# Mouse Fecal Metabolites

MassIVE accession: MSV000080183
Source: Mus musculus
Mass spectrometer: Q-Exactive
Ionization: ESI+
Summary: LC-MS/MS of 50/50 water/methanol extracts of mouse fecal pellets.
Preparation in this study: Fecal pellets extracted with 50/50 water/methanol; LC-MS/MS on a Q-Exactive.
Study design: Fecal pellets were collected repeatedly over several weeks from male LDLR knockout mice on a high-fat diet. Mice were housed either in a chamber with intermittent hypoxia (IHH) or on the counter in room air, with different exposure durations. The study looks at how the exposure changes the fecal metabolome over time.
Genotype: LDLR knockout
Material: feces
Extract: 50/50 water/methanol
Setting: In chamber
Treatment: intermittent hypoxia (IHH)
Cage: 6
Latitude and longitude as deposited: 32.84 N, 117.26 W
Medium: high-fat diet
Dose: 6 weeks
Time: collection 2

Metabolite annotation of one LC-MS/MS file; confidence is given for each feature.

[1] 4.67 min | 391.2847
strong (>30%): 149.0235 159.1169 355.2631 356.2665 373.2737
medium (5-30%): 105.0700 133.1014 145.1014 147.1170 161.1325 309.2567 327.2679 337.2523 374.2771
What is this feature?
Composition C24H39O4+; not identified further. Likely class: Steroids and steroid derivatives. Confidence 1.00.
Annotated peaks: 373.2737 C24H37O3+; 355.2631 C24H35O2+; 337.2523 C24H33O+; 327.2679 C23H35O+; 309.2567 C23H33+; 161.1325 C12H17+; 159.1169 C12H15+; 149.0235 C8H5O3+; 147.1170 C11H15+; 145.1014 C11H13+; 133.1014 C10H13+; 105.0700 C8H9+

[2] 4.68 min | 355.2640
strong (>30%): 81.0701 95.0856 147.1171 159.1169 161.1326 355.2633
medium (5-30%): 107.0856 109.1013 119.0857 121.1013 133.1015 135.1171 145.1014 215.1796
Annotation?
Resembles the [M+H-2H2O]+ spectrum of ChenoDeoxyCholic acid (CC(CCC(=O)O)C1CCC2C3C(O)CC4CC(O)CCC4(C)C3CCC12C, m/z 357.2788); the precursor differs by -H2. That gives C24H35O2+. The scaffold is a hypothesis. Co-elutes with 1, which gives this ion as a fragment: possibly formed in the source.
Annotated peaks: 355.2633 precursor; 215.1796 C16H23+; 161.1326 C12H17+; 159.1169 C12H15+; 147.1171 C11H15+; 145.1014 C11H13+; 135.1171 C10H15+; 133.1015 C10H13+; 121.1013 C9H13+; 119.0857 C9H11+; 109.1013 C8H13+; 107.0856 C8H11+; 95.0856 C7H11+; 81.0701 C6H9+

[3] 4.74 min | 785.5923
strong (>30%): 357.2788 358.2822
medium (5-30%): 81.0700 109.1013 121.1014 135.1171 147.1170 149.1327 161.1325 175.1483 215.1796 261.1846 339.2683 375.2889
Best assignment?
Composition C48H81O8+; not identified further. Likely class: Steroids and steroid derivatives. Confidence 1.00.
Annotated peaks: 375.2889 C24H39O3+; 357.2788 C24H37O2+; 339.2683 C24H35O+; 261.1846 C17H25O2+; 215.1796 C16H23+; 175.1483 C13H19+; 161.1325 C12H17+; 149.1327 C11H17+; 147.1170 C11H15+; 135.1171 C10H15+; 121.1014 C9H13+; 109.1013 C8H13+; 81.0700 C6H9+
Candidates for C24H40O4 [2M+H]+, with the chance of each: Deoxycholic acid, CC(CCC(=O)O)C1CCC2C3CCC4CC(O)CCC4(C)C3CC(O)C12C (30%); ChenoDeoxyCholic acid, CC(CCC(=O)O)C1CCC2C3C(O)CC4CC(O)CCC4(C)C3CCC12C (13%); Hyodeoxycholic acid, CC(CCC(=O)O)C1CCC2C3CC(O)C4CC(O)CCC4(C)C3CCC12C (5%); CC(CCC(=O)O)C1CCC2C3CCC4CC(O)CCC4(C)C3C(O)CC12C (4%); 1beta,3alpha-Dihydroxy-5beta-cholan-24-oic Acid, CC(CCC(=O)O)C1CCC2C3CCC4CC(O)CC(O)C4(C)C3CCC12C (3%); not listed (45%)

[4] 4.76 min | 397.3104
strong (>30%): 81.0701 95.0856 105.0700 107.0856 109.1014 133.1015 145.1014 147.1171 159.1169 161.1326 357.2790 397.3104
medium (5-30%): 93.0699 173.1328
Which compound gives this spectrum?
Composition C27H41O2+; not identified further. Likely class: Steroids and steroid derivatives. Confidence 1.00.
Annotated peaks: 397.3104 precursor; 357.2790 C24H37O2+; 173.1328 C13H17+; 161.1326 C12H17+; 159.1169 C12H15+; 147.1171 C11H15+; 145.1014 C11H13+; 133.1015 C10H13+; 109.1014 C8H13+; 107.0856 C8H11+; 105.0700 C8H9+; 95.0856 C7H11+; 93.0699 C7H9+; 81.0701 C6H9+

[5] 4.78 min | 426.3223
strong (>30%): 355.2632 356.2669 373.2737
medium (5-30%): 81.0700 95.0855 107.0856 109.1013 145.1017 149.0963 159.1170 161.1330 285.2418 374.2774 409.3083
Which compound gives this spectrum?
cholic acid, CC(CCC(=O)O)C1CCC2C3C(O)CC4CC(O)CCC4(C)C3CC(O)C12C or a close isomer (C24H40O5, [M+NH4]+). Likely class: Steroids and steroid derivatives. Confidence 0.97.
Annotated peaks: 373.2737 C24H37O3+; 355.2632 C24H35O2+; 285.2418 C17H33O3+; 161.1330 C12H17+; 159.1170 C12H15+; 149.0963 C10H13O+; 145.1017 C11H13+; 109.1013 C8H13+; 107.0856 C8H11+; 95.0855 C7H11+; 81.0700 C6H9+
Candidates for C24H40O5 [M+NH4]+, with the chance of each: cholic acid, CC(CCC(=O)O)C1CCC2C3C(O)CC4CC(O)CCC4(C)C3CC(O)C12C (44%); Muricholic acid, CC(CCC(=O)O)C1CCC2C3C(O)C(O)C4CC(O)CCC4(C)C3CCC12C (10%); CC(CCC(=O)O)C1C(O)CC2C3C(O)CC4CCCCC4(C)C3CC(O)C21C (7%); CC(CCC(=O)O)C1CC(O)C2C3CCC4CC(O)CCC4(C)C3C(O)CC12C (5%); 1,3,12-Trihydroxycholan-24-oic acid, CC(CCC(=O)O)C1CCC2C3CCC4CC(O)CC(O)C4(C)C3CC(O)C12C (4%); not listed (30%)

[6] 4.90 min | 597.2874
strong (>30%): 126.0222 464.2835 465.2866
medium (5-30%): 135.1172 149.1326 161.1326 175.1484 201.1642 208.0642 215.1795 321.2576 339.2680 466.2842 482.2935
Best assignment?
Taurochenodeoxycholic acid 3-sulfate, CC(CCC(=O)NCCS(=O)(=O)O)C1CCC2C3C(O)CC4CC(OS(=O)(=O)O)CCC4(C)C3CCC12C or a close isomer (C26H45NO9S2, [M+NH4]+). Likely class: Steroids and steroid derivatives. Confidence 0.91.
Annotated peaks: 482.2935 C23H48NO5S2+; 339.2680 C24H35O+; 215.1795 C16H23+; 208.0642 C7H14NO4S+; 201.1642 C15H21+; 175.1484 C13H19+; 161.1326 C12H17+; 149.1326 C11H17+; 135.1172 C10H15+; 126.0222 C2H8NO3S+
Candidates for C26H45NO9S2 [M+NH4]+, with the chance of each: Taurochenodeoxycholic acid 3-sulfate, CC(CCC(=O)NCCS(=O)(=O)O)C1CCC2C3C(O)CC4CC(OS(=O)(=O)O)CCC4(C)C3CCC12C (38%); Taurochenodeoxycholic acid 7-sulfate, CC(CCC(=O)NCCS(=O)(=O)O)C1CCC2C3C(OS(=O)(=O)O)CC4CC(O)CCC4(C)C3CCC12C (12%); taurodeoxycholic acid 3-sulfate, CC(CCC(=O)NCCS(=O)(=O)O)C1CCC2C3CCC4CC(OS(=O)(=O)O)CCC4(C)C3CC(O)C12C (9%); not listed (41%)

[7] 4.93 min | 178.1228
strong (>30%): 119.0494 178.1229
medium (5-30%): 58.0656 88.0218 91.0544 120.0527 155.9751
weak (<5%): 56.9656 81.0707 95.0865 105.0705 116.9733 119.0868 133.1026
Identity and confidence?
Composition C11H16NO+; not identified further. Confidence 1.00.
Annotated peaks: 178.1229 precursor; 133.1026 C10H13+; 119.0868 C9H11+; 119.0494 C8H7O+; 105.0705 C8H9+; 95.0865 C7H11+; 91.0544 C7H7+; 81.0707 C6H9+; 58.0656 C3H8N+
Candidates for C11H16NO [M]+, with the chance of each: (3-formylphenyl)methyl-trimethylazanium, C[N+](C)(C)Cc1cccc(C=O)c1 (28%); (2-formylphenyl)methyl-trimethylazanium, C[N+](C)(C)Cc1ccccc1C=O (27%); trimethyl(phenacyl)azanium, C[N+](C)(C)CC(=O)c1ccccc1 (16%); (4-formylphenyl)methyl-trimethylazanium, C[N+](C)(C)Cc1ccc(C=O)cc1 (4%); not listed (25%)

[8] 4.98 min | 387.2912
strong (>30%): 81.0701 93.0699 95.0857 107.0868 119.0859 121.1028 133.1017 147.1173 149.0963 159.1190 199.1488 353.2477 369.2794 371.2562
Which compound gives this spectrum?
Composition C25H39O3+; not identified further. Likely class: Steroids and steroid derivatives. Confidence 0.90.
Annotated peaks: 371.2562 C24H35O3+; 369.2794 C25H37O2+; 353.2477 C24H33O2+; 199.1488 C15H19+; 149.0963 C10H13O+; 147.1173 C11H15+; 133.1017 C10H13+; 119.0859 C9H11+; 107.0868 C8H11+; 95.0857 C7H11+; 93.0699 C7H9+; 81.0701 C6H9+

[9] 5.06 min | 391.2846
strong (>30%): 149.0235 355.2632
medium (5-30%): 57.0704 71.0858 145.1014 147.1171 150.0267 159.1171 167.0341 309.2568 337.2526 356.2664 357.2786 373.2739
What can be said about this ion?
Composition C24H39O4+; not identified further. Likely class: Steroids and steroid derivatives. Confidence 1.00.
Annotated peaks: 373.2739 C24H37O3+; 355.2632 C24H35O2+; 337.2526 C24H33O+; 309.2568 C23H33+; 167.0341 C8H7O4+; 159.1171 C12H15+; 149.0235 C8H5O3+; 147.1171 C11H15+; 145.1014 C11H13+; 71.0858 C5H11+; 57.0704 C4H9+

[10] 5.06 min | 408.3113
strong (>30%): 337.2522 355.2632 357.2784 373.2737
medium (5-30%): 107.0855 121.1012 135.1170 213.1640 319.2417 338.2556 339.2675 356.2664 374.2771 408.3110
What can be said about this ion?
Composition C24H42NO4+; not identified further. Likely class: Steroids and steroid derivatives. Confidence 1.00.
Annotated peaks: 408.3110 precursor; 373.2737 C24H37O3+; 355.2632 C24H35O2+; 337.2522 C24H33O+; 319.2417 C24H31+; 213.1640 C16H21+; 135.1170 C10H15+; 121.1012 C9H13+; 107.0855 C8H11+

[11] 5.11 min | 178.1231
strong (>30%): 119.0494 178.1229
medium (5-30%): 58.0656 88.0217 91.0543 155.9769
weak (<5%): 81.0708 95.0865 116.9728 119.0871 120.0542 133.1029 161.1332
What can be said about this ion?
Composition C11H16NO+; not identified further. Confidence 1.00.
Annotated peaks: 178.1229 precursor; 119.0494 C8H7O+; 95.0865 C7H11+; 91.0543 C7H7+; 81.0708 C6H9+; 58.0656 C3H8N+
Candidates for C11H16NO [M]+, with the chance of each: (3-formylphenyl)methyl-trimethylazanium, C[N+](C)(C)Cc1cccc(C=O)c1 (28%); (2-formylphenyl)methyl-trimethylazanium, C[N+](C)(C)Cc1ccccc1C=O (27%); trimethyl(phenacyl)azanium, C[N+](C)(C)CC(=O)c1ccccc1 (16%); (4-formylphenyl)methyl-trimethylazanium, C[N+](C)(C)Cc1ccc(C=O)cc1 (4%); not listed (25%)

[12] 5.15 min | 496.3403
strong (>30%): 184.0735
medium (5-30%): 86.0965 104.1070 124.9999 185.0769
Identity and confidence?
[M+H]+ of LPC 16:0, C24H50NO7P (rule-based lipid annotation).
Annotated peaks: 184.0735 C5H15NO4P+; 124.9999 C2H6O4P+; 104.1070 C5H14NO+; 86.0965 C5H12N+

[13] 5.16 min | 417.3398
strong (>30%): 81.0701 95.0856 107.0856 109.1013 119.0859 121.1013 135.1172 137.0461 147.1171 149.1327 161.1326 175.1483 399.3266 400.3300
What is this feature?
Composition C27H45O3+; not identified further. Likely class: Steroids and steroid derivatives. Confidence 1.00.
Annotated peaks: 399.3266 C27H43O2+; 175.1483 C13H19+; 161.1326 C12H17+; 149.1327 C11H17+; 147.1171 C11H15+; 135.1172 C10H15+; 121.1013 C9H13+; 119.0859 C9H11+; 109.1013 C8H13+; 107.0856 C8H11+; 95.0856 C7H11+; 81.0701 C6H9+

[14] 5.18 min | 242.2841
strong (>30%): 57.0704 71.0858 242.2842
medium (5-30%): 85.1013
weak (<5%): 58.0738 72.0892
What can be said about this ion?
Composition C16H36N+; not identified further. Likely class: Organonitrogen compounds. Confidence 1.00.
Annotated peaks: 242.2842 precursor; 85.1013 C6H13+; 71.0858 C5H11+; 57.0704 C4H9+

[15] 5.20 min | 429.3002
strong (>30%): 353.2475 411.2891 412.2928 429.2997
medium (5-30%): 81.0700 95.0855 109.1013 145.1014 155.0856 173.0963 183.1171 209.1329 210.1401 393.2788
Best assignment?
Composition C27H41O4+; not identified further. Likely class: Steroids and steroid derivatives. Confidence 1.00.
Annotated peaks: 429.2997 precursor; 411.2891 C27H39O3+; 393.2788 C27H37O2+; 353.2475 C24H33O2+; 209.1329 C16H17+; 183.1171 C14H15+; 173.0963 C12H13O+; 155.0856 C12H11+; 145.1014 C11H13+; 109.1013 C8H13+; 95.0855 C7H11+; 81.0700 C6H9+

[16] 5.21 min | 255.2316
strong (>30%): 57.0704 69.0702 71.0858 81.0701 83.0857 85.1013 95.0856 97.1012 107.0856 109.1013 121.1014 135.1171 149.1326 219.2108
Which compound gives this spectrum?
Composition C16H31O2+; not identified further. Likely class: Fatty Acyls. Confidence 1.00.
Annotated peaks: 219.2108 C16H27+; 135.1171 C10H15+; 121.1014 C9H13+; 109.1013 C8H13+; 107.0856 C8H11+; 97.1012 C7H13+; 95.0856 C7H11+; 85.1013 C6H13+; 83.0857 C6H11+; 81.0701 C6H9+; 71.0858 C5H11+; 69.0702 C5H9+; 57.0704 C4H9+

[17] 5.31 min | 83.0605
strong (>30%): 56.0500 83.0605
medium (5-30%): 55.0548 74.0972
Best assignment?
Ion C4H7N2+, likely [M+H]+ of C4H6N2; structure open. Confidence 0.94.
Annotated peaks: 83.0605 precursor; 56.0500 C3H6N+
Candidates for C4H6N2 [M+H]+, with the chance of each: Fomepizole, Cc1cn[nH]c1 (48%); 4-methylimidazole, Cc1cnc[nH]1 (6%); not listed (46%)

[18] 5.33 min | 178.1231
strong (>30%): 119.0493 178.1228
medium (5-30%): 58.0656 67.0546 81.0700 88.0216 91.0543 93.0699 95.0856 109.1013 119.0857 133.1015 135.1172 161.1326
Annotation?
Composition C11H16NO+; not identified further. Confidence 0.99.
Annotated peaks: 178.1228 precursor; 135.1172 C10H15+; 133.1015 C10H13+; 119.0857 C9H11+; 119.0493 C8H7O+; 109.1013 C8H13+; 95.0856 C7H11+; 93.0699 C7H9+; 91.0543 C7H7+; 81.0700 C6H9+; 67.0546 C5H7+; 58.0656 C3H8N+

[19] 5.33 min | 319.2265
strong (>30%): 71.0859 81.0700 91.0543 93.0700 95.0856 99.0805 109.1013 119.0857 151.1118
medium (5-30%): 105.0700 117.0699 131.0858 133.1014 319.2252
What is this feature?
Composition C20H31O3+; not identified further. Confidence 1.00.
Annotated peaks: 319.2252 precursor; 151.1118 C10H15O+; 133.1014 C10H13+; 131.0858 C10H11+; 119.0857 C9H11+; 117.0699 C9H9+; 109.1013 C8H13+; 105.0700 C8H9+; 99.0805 C6H11O+; 95.0856 C7H11+; 93.0700 C7H9+; 91.0543 C7H7+; 81.0700 C6H9+; 71.0859 C5H11+

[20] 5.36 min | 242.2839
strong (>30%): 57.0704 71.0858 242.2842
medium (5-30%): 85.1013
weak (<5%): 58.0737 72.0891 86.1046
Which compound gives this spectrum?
Composition C16H36N+; not identified further. Likely class: Organonitrogen compounds. Confidence 1.00.
Annotated peaks: 242.2842 precursor; 85.1013 C6H13+; 71.0858 C5H11+; 57.0704 C4H9+
